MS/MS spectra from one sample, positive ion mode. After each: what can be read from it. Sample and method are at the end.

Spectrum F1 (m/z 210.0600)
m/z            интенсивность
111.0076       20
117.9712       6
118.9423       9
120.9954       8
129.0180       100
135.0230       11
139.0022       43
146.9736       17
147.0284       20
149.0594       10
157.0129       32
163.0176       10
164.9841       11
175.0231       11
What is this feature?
Ion C6H12NO7+, likely [M+NH4]+ of C6H8O7; structure open. (p = 0.99). Elutes at 123 s.
Chance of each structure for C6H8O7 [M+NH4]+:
- 48% Citric acid, O=C(O)CC(O)(CC(=O)O)C(=O)O
- 4% 2-(dioxiran-3-ylmethyl)-2-hydroxybutanedioic acid, O=C(O)CC(O)(CC1OO1)C(=O)O
- 3% 2-[(3R)-3,5,5-trihydroxy-2-oxooxolan-3-yl]acetic acid, O=C(O)CC1(O)CC(O)(O)OC1=O
- 45% not listed
Peaks:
- 111.0076 C5H3O3+ loss of CH9NO4
- 129.0180 C5H5O4+ loss of CH7NO3
- 147.0284 C5H7O5+ loss of CH5NO2
- 157.0129 C6H5O5+ loss of 2 H2O + NH3
- 175.0231 C6H7O6+ loss of H2O + NH3

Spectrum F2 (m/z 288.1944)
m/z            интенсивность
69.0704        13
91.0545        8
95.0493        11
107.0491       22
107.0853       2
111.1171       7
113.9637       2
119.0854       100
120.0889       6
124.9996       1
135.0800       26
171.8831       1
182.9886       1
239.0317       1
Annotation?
Ion C18H26NO2+, likely [M+NH4]+ of C18H22O2; structure open. Class: Benzene and substituted derivatives. (p = 0.97). Elutes at 299 s.
Chance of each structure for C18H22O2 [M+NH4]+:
- 10% Dicumyl peroxide, CC(C)(OOC(C)(C)c1ccccc1)c1ccccc1
- 90% not listed
Peaks:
- 69.0704 C5H9+
- 91.0545 C7H7+ loss of C11H19NO2
- 95.0493 C6H7O+ loss of C12H19NO
- 107.0491 C7H7O+ loss of C11H19NO
- 111.1171 C8H15+ loss of C10H11NO2
- 119.0854 C9H11+ loss of C9H15NO2
- 135.0800 C9H11O+ loss of C9H15NO

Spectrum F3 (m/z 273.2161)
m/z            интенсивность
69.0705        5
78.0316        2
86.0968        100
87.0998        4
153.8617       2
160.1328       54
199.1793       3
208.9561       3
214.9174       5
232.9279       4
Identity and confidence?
Ion C14H29N2O3+, likely [M+H]+ of C14H28N2O3; structure open. Class: Carboxylic acids and derivatives. (p = 0.99). Elutes at 453 s.
Peaks:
- 69.0705 C5H9+
- 86.0968 C5H12N+ loss of C9H17NO3
- 160.1328 C8H18NO2+ loss of C6H11NO

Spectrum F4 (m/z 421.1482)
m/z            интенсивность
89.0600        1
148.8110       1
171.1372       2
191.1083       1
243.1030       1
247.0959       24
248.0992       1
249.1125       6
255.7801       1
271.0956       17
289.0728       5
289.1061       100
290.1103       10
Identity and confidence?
Ion C21H25O9+, likely [M+H]+ of C21H24O9; structure open. (p = 0.92). Elutes at 464 s.
Peaks:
- 247.0959 C14H15O4+ loss of C7H10O5
- 249.1125 C14H17O4+ loss of C7H8O5
- 271.0956 C16H15O4+ loss of C5H10O5
- 289.1061 C16H17O5+ loss of C5H8O4

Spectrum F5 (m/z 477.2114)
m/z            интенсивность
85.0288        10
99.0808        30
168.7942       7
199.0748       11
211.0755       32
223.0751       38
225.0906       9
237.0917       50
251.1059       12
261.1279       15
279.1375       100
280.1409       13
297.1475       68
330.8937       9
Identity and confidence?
Ion C25H33O9+, likely [M+H]+ of C25H32O9; structure open. (p = 0.98). Elutes at 475 s.
Peaks:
- 85.0288 C4H5O2+
- 99.0808 C6H11O+
- 199.0748 C13H11O2+
- 211.0755 C14H11O2+
- 223.0751 C15H11O2+
- 225.0906 C15H13O2+
- 237.0917 C16H13O2+
- 251.1059 C17H15O2+
- 261.1279 C19H17O+
- 279.1375 C19H19O2+ loss of C6H14O7
- 297.1475 C19H21O3+ loss of C6H12O6

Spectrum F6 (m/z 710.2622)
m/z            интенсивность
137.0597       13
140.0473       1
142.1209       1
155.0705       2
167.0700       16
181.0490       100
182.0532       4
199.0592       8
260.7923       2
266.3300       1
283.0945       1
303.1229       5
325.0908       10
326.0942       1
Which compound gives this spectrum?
Ion C33H44NO16+, likely [M+NH4]+ of C33H40O16; structure open. Class: Tannins. (p = 0.99). Elutes at 460 s.
Peaks:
- 137.0597 C8H9O2+
- 167.0700 C9H11O3+
- 181.0490 C9H9O4+
- 199.0592 C9H11O5+
- 303.1229 C17H19O5+
- 325.0908 C15H17O8+

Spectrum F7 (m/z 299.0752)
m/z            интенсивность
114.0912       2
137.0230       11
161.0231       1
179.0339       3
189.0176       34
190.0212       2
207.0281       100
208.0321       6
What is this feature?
Ion formula probably C13H15O8+. (p = 0.58). Elutes at 454 s.
Peaks:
- 137.0230 C7H5O3+ loss of C6H10O5
- 207.0281 C10H7O5+ loss of C3H8O3

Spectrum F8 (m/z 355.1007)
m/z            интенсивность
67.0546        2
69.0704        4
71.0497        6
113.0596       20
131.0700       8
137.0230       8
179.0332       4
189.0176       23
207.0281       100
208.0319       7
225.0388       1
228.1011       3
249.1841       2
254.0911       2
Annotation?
Ion C16H19O9+, likely [M+H]+ of C16H18O9; structure open. (p = 0.96). Elutes at 479 s.
Peaks:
- 69.0704 C5H9+
- 71.0497 C4H7O+
- 113.0596 C6H9O2+
- 131.0700 C6H11O3+
- 137.0230 C7H5O3+
- 179.0332 C9H7O4+ loss of C7H12O5
- 207.0281 C10H7O5+ loss of C6H12O4

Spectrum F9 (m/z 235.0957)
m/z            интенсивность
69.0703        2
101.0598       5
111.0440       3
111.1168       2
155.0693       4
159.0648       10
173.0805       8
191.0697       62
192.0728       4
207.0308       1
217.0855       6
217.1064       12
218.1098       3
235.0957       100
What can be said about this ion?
Ion C13H15O4+, likely [M+H]+ of C13H14O4; structure open. (p = 0.98). Elutes at 479 s.
Chance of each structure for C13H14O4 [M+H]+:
- 14% 7-hydroxy-2-[(2S)-2-hydroxypropyl]-5-methylchromen-4-one, Cc1cc(O)cc2oc(CC(C)O)cc(=O)c12
- 3% 5-Hydroxy-2-(2-hydroxypropyl)-7-methyl-4H-chromen-4-one, Cc1cc(O)c2c(=O)cc(CC(C)O)oc2c1
- 83% not listed
Peaks:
- 101.0598 C5H9O2+ loss of C8H6O2
- 111.0440 C6H7O2+ loss of C7H8O2
- 155.0693 C8H11O3+ loss of C5H4O
- 159.0648 C7H11O4+ loss of C6H4
- 191.0697 C11H11O3+ loss of C2H4O
- 217.0855 C13H13O3+ loss of H2O
- 235.0957 C13H15O4+ precursor

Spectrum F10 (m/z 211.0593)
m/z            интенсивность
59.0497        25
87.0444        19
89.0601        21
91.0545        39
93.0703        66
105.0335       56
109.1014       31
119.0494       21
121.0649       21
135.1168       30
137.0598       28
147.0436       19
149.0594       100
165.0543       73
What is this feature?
Ion C10H11O5+, likely [M+H]+ of C10H10O5; structure open. (p = 0.96). Elutes at 469 s.
Peaks:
- 59.0497 C3H7O+ loss of C7H4O4
- 87.0444 C4H7O2+ loss of C6H4O3
- 91.0545 C7H7+ loss of C3H4O5
- 93.0703 C7H9+ loss of C3H2O5
- 105.0335 C7H5O+ loss of C3H6O4
- 119.0494 C8H7O+ loss of C2H4O4
- 121.0649 C8H9O+ loss of C2H2O4
- 137.0598 C8H9O2+ loss of C2H2O3
- 147.0436 C9H7O2+ loss of CH2O2 + H2O
- 149.0594 C9H9O2+ loss of CH2O3
- 165.0543 C9H9O3+ loss of CH2O2

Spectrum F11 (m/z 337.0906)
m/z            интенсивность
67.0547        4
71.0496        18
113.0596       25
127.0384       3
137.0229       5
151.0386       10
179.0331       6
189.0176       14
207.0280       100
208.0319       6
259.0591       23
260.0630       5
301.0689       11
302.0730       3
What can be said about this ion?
The ion is C16H17O8+. (p = 0.98). Elutes at 481 s.
Peaks:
- 67.0547 C5H7+
- 71.0496 C4H7O+
- 113.0596 C6H9O2+
- 137.0229 C7H5O3+
- 151.0386 C8H7O3+ loss of C8H10O5
- 179.0331 C9H7O4+ loss of C7H10O4
- 207.0280 C10H7O5+ loss of C6H10O3
- 259.0591 C14H11O5+ loss of C2H6O3
- 301.0689 C16H13O6+ loss of 2 H2O

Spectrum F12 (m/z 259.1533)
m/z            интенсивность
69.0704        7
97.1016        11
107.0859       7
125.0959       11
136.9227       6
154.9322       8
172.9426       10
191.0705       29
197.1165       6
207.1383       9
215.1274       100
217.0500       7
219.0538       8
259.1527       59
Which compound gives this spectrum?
The ion is C13H23O5+. (p = 0.92). Elutes at 480 s.
Chance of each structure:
- 24% bis(2-hydroxyethyl) nonanedioate, O=C(CCCCCCCC(=O)OCCO)OCCO as [M+H-H2O]+
- 16% 1,4,7-trioxacyclohexadecane-8,16-dione, O=C1CCCCCCCC(=O)OCCOCCO1 as [M+H]+
- 7% 9-[2-(2-hydroxyethoxy)ethoxy]-9-oxononanoic acid, O=C(O)CCCCCCCC(=O)OCCOCCO as [M+H-H2O]+
- 53% not listed
Peaks:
- 69.0704 C5H9+ loss of C8H14O5
- 97.1016 C7H13+ loss of C6H10O5
- 107.0859 C8H11+ loss of C5H12O5
- 125.0959 C8H13O+ loss of C5H10O4
- 197.1165 C11H17O3+ loss of C2H6O2
- 215.1274 C11H19O4+ loss of C2H4O
- 259.1527 C13H23O5+ precursor

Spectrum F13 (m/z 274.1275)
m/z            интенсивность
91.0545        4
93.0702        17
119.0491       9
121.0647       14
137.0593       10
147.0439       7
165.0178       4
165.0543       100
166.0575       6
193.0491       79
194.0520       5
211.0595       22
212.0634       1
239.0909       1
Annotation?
The ion is C12H20NO6+. (p = 1.00). Elutes at 482 s.
Peaks:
- 91.0545 C7H7+ loss of C5H13NO6
- 93.0702 C7H9+ loss of C5H11NO6
- 119.0491 C8H7O+ loss of C4H13NO5
- 121.0647 C8H9O+ loss of C4H11NO5
- 137.0593 C8H9O2+ loss of C4H11NO4
- 147.0439 C9H7O2+ loss of C3H13NO4
- 165.0543 C9H9O3+ loss of C3H11NO3
- 193.0491 C10H9O4+ loss of C2H11NO2
- 211.0595 C10H11O5+ loss of C2H9NO

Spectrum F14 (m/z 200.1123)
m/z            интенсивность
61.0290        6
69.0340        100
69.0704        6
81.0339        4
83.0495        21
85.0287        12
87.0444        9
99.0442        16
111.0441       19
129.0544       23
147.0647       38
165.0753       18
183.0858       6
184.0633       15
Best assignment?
[M+NH4]+ of C6H14O6. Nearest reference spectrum Mannitol, OCC(O)C(O)C(O)C(O)CO; the fit is partial, so an isomer is as likely. Regioisomers cannot be ruled out by MS2. Elutes at 113 s.
Peaks:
- 61.0290 C2H5O2+ loss of C4H13NO4
- 69.0340 C4H5O+ loss of C2H13NO5
- 81.0339 C5H5O+ loss of CH13NO5
- 83.0495 C5H7O+ loss of CH11NO5
- 85.0287 C4H5O2+ loss of C2H13NO4
- 87.0444 C4H7O2+ loss of C2H11NO4
- 99.0442 C5H7O2+ loss of CH11NO4
- 111.0441 C6H7O2+ loss of H11NO4
- 129.0544 C6H9O3+ loss of H9NO3
- 147.0647 C6H11O4+ loss of 2 H2O + NH3
- 165.0753 C6H13O5+ loss of H2O + NH3
- 183.0858 C6H15O6+ loss of NH3

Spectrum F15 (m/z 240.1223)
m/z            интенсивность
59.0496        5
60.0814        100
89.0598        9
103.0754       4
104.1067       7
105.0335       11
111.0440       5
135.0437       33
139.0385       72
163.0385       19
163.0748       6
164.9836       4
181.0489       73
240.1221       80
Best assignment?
The ion is C12H18NO4+. Class: Carboxylic acids and derivatives. (p = 1.00). Elutes at 99 s.
Chance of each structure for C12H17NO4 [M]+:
- 40% 3-(3,4-dihydroxyphenyl)-2-(trimethylazaniumyl)propanoate, C[N+](C)(C)C(Cc1ccc(O)c(O)c1)C(=O)[O-]
- 60% not listed
Peaks:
- 59.0496 C3H7O+ loss of C9H11NO3
- 60.0814 C3H10N+ loss of C9H8O4
- 89.0598 C4H9O2+ loss of C8H9NO2
- 103.0754 C5H11O2+ loss of C7H7NO2
- 104.1067 C5H14NO+ loss of C7H4O3
- 105.0335 C7H5O+ loss of C5H13NO3
- 111.0440 C6H7O2+ loss of C6H11NO2
- 135.0437 C8H7O2+ loss of C4H11NO2
- 139.0385 C7H7O3+ loss of C5H11NO
- 163.0385 C9H7O3+ loss of C3H11NO
- 163.0748 C10H11O2+ loss of C2H7NO2
- 181.0489 C9H9O4+ loss of C3H9N
- 240.1221 C12H18NO4+ precursor

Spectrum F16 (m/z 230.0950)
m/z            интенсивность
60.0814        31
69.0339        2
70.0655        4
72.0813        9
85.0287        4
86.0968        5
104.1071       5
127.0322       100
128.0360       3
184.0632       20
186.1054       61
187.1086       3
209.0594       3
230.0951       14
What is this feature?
Ergothioneine, C9H16N3O2S, [M]+, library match (level 2). SMILES C[N+](C)(C)C(Cc1c[nH]c(=S)[nH]1)C(=O)O A positional isomer or stereoisomer could give the same spectrum. (Organic acids and derivatives / Carboxylic acids and derivatives). Elutes at 102 s.
Peaks:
- 60.0814 C3H10N+ protonated trimethylamine
- 127.0322 C5H7N2S+ loss of C4H9NO2
- 186.1054 C8H16N3S+ loss of CO2
- 230.0951 C9H16N3O2S+ precursor

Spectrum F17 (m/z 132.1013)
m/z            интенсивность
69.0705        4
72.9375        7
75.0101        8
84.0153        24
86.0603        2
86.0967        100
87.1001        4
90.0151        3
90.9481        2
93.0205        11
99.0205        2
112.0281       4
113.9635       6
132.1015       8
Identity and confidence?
Ion C6H14NO2+, likely [M+H]+ of C6H13NO2; structure open. Class: Carboxylic acids and derivatives. (p = 0.95). Elutes at 107 s.
Chance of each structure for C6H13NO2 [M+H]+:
- 13% Leucine, CC(C)CC(N)C(=O)O
- 8% Norleucine, CCCCC(N)C(=O)O
- 79% not listed
Peaks:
- 86.0967 C5H12N+ loss of CH2O2
- 132.1015 C6H14NO2+ precursor

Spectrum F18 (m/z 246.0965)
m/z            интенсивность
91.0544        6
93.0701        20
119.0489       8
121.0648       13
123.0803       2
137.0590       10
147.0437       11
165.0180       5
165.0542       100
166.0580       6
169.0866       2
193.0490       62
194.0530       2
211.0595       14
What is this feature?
Ion C10H16NO6+, likely [M+NH4]+ of C10H12O6; structure open. (p = 0.99). Elutes at 457 s.
Peaks:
- 91.0544 C7H7+ loss of C3H9NO6
- 93.0701 C7H9+ loss of C3H7NO6
- 119.0489 C8H7O+ loss of C2H9NO5
- 121.0648 C8H9O+ loss of C2H7NO5
- 137.0590 C8H9O2+ loss of C2H7NO4
- 147.0437 C9H7O2+ loss of CH9NO4
- 165.0180 C8H5O4+ loss of C2H11NO2
- 165.0542 C9H9O3+ loss of CH7NO3
- 193.0490 C10H9O4+ loss of 2 H2O + NH3
- 211.0595 C10H11O5+ loss of H2O + NH3

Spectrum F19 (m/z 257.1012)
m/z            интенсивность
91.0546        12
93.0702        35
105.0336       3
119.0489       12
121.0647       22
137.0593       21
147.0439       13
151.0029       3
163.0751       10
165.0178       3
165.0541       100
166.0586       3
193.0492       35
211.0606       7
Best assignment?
Ion C12H17O6+, likely [M+H]+ of C12H16O6; structure open. (p = 0.96). Elutes at 482 s.
Peaks:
- 91.0546 C7H7+ loss of C5H10O6
- 93.0702 C7H9+ loss of C5H8O6
- 119.0489 C8H7O+ loss of C4H10O5
- 121.0647 C8H9O+ loss of C4H8O5
- 137.0593 C8H9O2+ loss of C4H8O4
- 147.0439 C9H7O2+ loss of C3H10O4
- 163.0751 C10H11O2+ loss of C2H6O4
- 165.0541 C9H9O3+ loss of C3H8O3
- 193.0492 C10H9O4+ loss of C2H8O2
- 211.0606 C10H11O5+ loss of C2H6O

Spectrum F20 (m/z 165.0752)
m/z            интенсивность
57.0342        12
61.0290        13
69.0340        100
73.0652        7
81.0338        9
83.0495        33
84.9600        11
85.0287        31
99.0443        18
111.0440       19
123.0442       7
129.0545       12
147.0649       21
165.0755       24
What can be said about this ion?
The ion is C6H13O5+. Class: Organooxygen compounds. (p = 1.00). Elutes at 86 s.
Peaks:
- 57.0342 C3H5O+ loss of C3H8O4
- 61.0290 C2H5O2+ loss of C4H8O3
- 69.0340 C4H5O+ loss of C2H8O4
- 73.0652 C4H9O+ loss of C2H4O4
- 81.0338 C5H5O+ loss of CH8O4
- 83.0495 C5H7O+ loss of CH6O4
- 85.0287 C4H5O2+ loss of C2H8O3
- 99.0443 C5H7O2+ loss of CH6O3
- 111.0440 C6H7O2+ loss of 3 H2O
- 129.0545 C6H9O3+ loss of 2 H2O
- 147.0649 C6H11O4+ loss of H2O
- 165.0755 C6H13O5+ precursor

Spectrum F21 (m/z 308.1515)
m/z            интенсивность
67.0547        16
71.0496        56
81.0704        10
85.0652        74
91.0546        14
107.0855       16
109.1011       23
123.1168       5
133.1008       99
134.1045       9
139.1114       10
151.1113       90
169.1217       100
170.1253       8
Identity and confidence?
The ion is C13H26NO5S+. Class: Carboxylic acids and derivatives. (p = 0.98). Elutes at 435 s.
Peaks:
- 67.0547 C5H7+
- 71.0496 C4H7O+
- 81.0704 C6H9+
- 85.0652 C5H9O+
- 91.0546 C7H7+
- 107.0855 C8H11+
- 109.1011 C8H13+ loss of C5H13NO5S
- 123.1168 C9H15+ loss of C4H11NO5S
- 133.1008 C10H13+ loss of C3H13NO5S
- 139.1114 C9H15O+ loss of C4H11NO4S
- 151.1113 C10H15O+ loss of C3H11NO4S
- 169.1217 C10H17O2+ loss of C3H9NO3S

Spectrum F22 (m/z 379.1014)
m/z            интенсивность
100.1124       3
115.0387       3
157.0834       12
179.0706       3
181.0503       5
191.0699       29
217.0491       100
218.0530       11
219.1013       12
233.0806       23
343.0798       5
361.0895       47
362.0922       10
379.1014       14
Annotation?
Ion formula probably C18H19O9+. (p = 0.61). Elutes at 472 s.
Peaks:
- 181.0503 C9H9O4+ loss of C9H10O5
- 191.0699 C11H11O3+ loss of C7H8O6
- 217.0491 C12H9O4+ loss of C6H10O5
- 219.1013 C13H15O3+ loss of C5H4O6
- 233.0806 C13H13O4+ loss of C5H6O5
- 343.0798 C18H15O7+ loss of 2 H2O
- 361.0895 C18H17O8+ loss of H2O
- 379.1014 C18H19O9+ precursor

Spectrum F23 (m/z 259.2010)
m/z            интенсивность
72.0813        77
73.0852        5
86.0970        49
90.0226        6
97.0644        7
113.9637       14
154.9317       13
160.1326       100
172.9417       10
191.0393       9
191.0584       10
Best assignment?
Ion C13H27N2O3+, likely [M+H]+ of C13H26N2O3; structure open. (p = 0.96). Elutes at 436 s.
Chance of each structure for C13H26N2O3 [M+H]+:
- 13% CCOC(=O)C(NC(=O)C(N)C(C)C)C(C)CC (in silico)
- 87% not listed
Peaks:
- 72.0813 C4H10N+ loss of C9H17NO3
- 86.0970 C5H12N+ loss of C8H15NO3
- 97.0644 C6H9O+ loss of C7H18N2O2
- 160.1326 C8H18NO2+ loss of C5H9NO

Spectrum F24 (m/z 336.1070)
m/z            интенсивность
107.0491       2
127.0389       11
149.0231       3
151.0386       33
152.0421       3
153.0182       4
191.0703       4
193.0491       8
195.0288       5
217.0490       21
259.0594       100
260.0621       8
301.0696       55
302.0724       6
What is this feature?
The ion is C16H18NO7+. (p = 1.00). Elutes at 476 s.
Peaks:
- 127.0389 C6H7O3+
- 151.0386 C8H7O3+ loss of C8H11NO4
- 191.0703 C11H11O3+ loss of C5H7NO4
- 193.0491 C10H9O4+ loss of C6H9NO3
- 195.0288 C9H7O5+ loss of C7H11NO2
- 217.0490 C12H9O4+ loss of C4H9NO3
- 259.0594 C14H11O5+ loss of C2H7NO2
- 301.0696 C16H13O6+ loss of H2O + NH3

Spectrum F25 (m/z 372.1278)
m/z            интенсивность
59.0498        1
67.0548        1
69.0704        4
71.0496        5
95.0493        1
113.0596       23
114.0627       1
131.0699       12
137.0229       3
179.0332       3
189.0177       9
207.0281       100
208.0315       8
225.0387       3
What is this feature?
The ion is C16H22NO9+. (p = 1.00). Elutes at 481 s.
Peaks:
- 71.0496 C4H7O+
- 113.0596 C6H9O2+
- 131.0699 C6H11O3+
- 207.0281 C10H7O5+ loss of C6H15NO4

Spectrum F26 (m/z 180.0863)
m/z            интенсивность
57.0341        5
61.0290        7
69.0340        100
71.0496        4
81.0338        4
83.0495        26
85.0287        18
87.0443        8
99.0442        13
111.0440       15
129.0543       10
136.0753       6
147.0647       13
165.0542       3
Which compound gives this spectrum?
The ion is C6H14NO5+. (p = 0.96). Elutes at 109 s.
Peaks:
- 57.0341 C3H5O+ loss of C3H9NO4
- 61.0290 C2H5O2+ loss of C4H9NO3
- 69.0340 C4H5O+ loss of C2H9NO4
- 71.0496 C4H7O+ loss of C2H7NO4
- 81.0338 C5H5O+ loss of CH9NO4
- 83.0495 C5H7O+ loss of CH7NO4
- 85.0287 C4H5O2+ loss of C2H9NO3
- 87.0443 C4H7O2+ loss of C2H7NO3
- 99.0442 C5H7O2+ loss of CH7NO3

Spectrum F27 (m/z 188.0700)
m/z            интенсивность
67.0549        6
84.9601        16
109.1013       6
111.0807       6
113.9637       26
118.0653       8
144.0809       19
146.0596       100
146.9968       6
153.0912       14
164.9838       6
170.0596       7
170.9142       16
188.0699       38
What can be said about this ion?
The ion is C11H10NO2+. (p = 0.99). Elutes at 178 s.
Peaks:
- 67.0549 C5H7+ loss of C6H3NO2
- 118.0653 C8H8N+ loss of C3H2O2
- 144.0809 C10H10N+ loss of CO2
- 146.0596 C9H8NO+ loss of C2H2O
- 170.0596 C11H8NO+ loss of H2O
- 188.0699 C11H10NO2+ precursor

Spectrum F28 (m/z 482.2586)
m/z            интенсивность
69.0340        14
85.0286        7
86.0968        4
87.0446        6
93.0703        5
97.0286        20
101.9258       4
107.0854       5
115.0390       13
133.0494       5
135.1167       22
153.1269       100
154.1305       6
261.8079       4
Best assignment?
Ion C21H40NO11+, likely [M+NH4]+ of C21H36O11; structure open. (p = 0.96). Elutes at 458 s.
Chance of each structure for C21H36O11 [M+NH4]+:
- 13% C=CC1(C)CCC(C(C)(C)OC2OC(COC3OCC(O)(CO)C3O)C(O)C(O)C2O)O1
- 4% CC1(C)C2CCC(O)(COC3OC(COC4OCC(O)(CO)C4O)C(O)C(O)C3O)C1C2
- 4% CC1(C)OC2(C)CCC1CC2OC1OC(COC2OCC(O)(CO)C2O)C(O)C(O)C1O
- 4% Linalool oxide D 3-[apiosyl-(1->6)-glucoside], C=CC1(C)CCC(OC2OC(COC3OCC(O)(CO)C3O)C(O)C(O)C2O)C(C)(C)O1
- 75% not listed
Peaks:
- 69.0340 C4H5O+
- 85.0286 C4H5O2+
- 87.0446 C4H7O2+
- 93.0703 C7H9+
- 97.0286 C5H5O2+
- 107.0854 C8H11+
- 115.0390 C5H7O3+
- 133.0494 C5H9O4+
- 135.1167 C10H15+
- 153.1269 C10H17O+

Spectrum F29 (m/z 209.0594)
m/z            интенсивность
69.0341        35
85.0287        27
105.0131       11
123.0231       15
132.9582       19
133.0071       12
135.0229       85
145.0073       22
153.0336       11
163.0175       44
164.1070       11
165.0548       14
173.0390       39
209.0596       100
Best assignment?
Level 4: C14H9O2+. Elutes at 102 s.

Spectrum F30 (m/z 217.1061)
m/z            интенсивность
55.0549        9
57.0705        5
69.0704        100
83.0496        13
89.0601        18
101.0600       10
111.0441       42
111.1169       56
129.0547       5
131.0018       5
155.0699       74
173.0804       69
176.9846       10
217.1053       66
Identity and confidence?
Formula only (level 4): C9H14N4O, [M+Na]+. Elutes at 422 s.
Peaks:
- 55.0549 C4H7+ loss of C5H7N4NaO
- 57.0705 C4H9+ loss of C5H5N4NaO
- 69.0704 C5H9+ loss of C4H5N4NaO
- 83.0496 C5H7O+ loss of C4H7N4Na
- 173.0804 C7H10N4Na+ loss of C2H4O
- 217.1053 C9H14N4NaO+ precursor

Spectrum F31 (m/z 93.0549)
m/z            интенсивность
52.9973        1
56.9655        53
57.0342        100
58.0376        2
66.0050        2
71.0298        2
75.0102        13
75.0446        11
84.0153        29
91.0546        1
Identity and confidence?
The ion is C3H9O3+. Another ion of the same compound would help confirm this. (p = 0.98). Elutes at 90 s.
Peaks:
- 57.0342 C3H5O+ loss of 2 H2O
- 75.0446 C3H7O2+ loss of H2O

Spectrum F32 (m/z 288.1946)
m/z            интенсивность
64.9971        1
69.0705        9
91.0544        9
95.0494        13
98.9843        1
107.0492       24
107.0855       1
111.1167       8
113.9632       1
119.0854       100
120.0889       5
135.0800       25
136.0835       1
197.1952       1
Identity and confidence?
The ion is C18H26NO2+. Class: Benzene and substituted derivatives. (p = 1.00). Elutes at 334 s.
Peaks:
- 69.0705 C5H9+
- 91.0544 C7H7+ loss of C11H19NO2
- 95.0494 C6H7O+ loss of C12H19NO
- 107.0492 C7H7O+ loss of C11H19NO
- 111.1167 C8H15+ loss of C10H11NO2
- 119.0854 C9H11+ loss of C9H15NO2
- 135.0800 C9H11O+ loss of C9H15NO

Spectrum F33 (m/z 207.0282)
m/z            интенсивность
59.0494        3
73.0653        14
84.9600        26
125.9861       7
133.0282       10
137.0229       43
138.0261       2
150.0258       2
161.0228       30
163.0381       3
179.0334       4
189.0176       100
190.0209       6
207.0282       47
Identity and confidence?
The ion is C10H7O5+. (p = 1.00). Elutes at 481 s.
Peaks:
- 133.0282 C8H5O2+ loss of C2H2O3
- 137.0229 C7H5O3+ loss of C3H2O2
- 161.0228 C9H5O3+ loss of CH2O2
- 207.0282 C10H7O5+ precursor

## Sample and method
The study covers: Bacteria, Fungi
Mass spectrometer: Q Exactive Plus
Material: building material coupon swab
Setting: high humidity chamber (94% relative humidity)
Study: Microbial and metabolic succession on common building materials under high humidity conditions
